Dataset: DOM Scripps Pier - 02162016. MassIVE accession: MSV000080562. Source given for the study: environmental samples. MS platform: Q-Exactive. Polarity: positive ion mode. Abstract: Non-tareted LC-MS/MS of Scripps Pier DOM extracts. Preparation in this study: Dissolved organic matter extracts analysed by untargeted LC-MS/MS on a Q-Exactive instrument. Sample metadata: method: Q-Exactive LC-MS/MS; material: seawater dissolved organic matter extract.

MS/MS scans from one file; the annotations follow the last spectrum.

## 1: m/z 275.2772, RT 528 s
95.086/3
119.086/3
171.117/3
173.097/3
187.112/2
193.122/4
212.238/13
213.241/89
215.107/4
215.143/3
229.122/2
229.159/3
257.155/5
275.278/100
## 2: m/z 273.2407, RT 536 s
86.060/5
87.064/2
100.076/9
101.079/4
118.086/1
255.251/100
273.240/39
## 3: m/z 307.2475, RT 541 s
81.070/2
97.101/7 C7H13+
99.081/2
101.096/7 C6H13O+
115.076/1
115.112/100 C7H15O+
117.091/63 C6H13O2+
173.154/100 C10H21O2+
175.133/4 C9H19O3+
187.111/1
193.143/2
229.121/1
231.196/2
289.177/1
## 4: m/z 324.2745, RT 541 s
97.101/5 C7H13+
99.081/2
101.096/7 C6H13O+
115.076/1
115.112/75 C7H15O+
117.091/39 C6H13O2+
173.154/100 C10H21O2+
175.133/7 C9H19O3+
191.164/1
193.144/3
231.196/5 C13H27O3+ loss of C3H11NO2
233.154/1
307.248/57 C16H35O5+ loss of NH3
## 5: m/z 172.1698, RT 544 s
81.070/1
83.086/1
85.101/1 C6H13+ loss of C4H9NO
86.060/1
88.076/19 C4H10NO+ loss of C6H12
95.086/1
100.076/1
102.091/11 C5H12NO+ loss of C5H10
109.101/1
116.107/3 C6H14NO+ loss of C4H8
130.123/1
172.170/100 C10H22NO+ (precursor)

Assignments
1 (275.2772): Unassigned.
2 (273.2407): No confident match or formula.
3 (307.2475): Ion C16H35O5+, likely [M+H]+ of C16H34O5; structure open.
4 (324.2745): Ion C16H38NO5+, likely [M+NH4]+ of C16H34O5; structure open.
Ranked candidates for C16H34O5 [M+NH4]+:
CCCCOCC(C)OCC(C)OCC(C)OCC(C)O: 0.45
3-[3-[3-(3-butoxypropoxy)propoxy]propoxy]propan-1-ol, CCCCOCCCOCCCOCCCOCCCO: 0.16
2-[2-[2-(2-butoxypropoxy)propoxy]propoxy]propan-1-ol, CCCCOC(C)COC(C)COC(C)COC(C)CO: 0.04
not listed: 0.35
5 (172.1698): Ion C10H22NO+, likely [M+H]+ of C10H21NO; structure open.
Ranked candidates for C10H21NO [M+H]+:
Decanamide, CCCCCCCCCC(N)=O: 0.20
not listed: 0.80
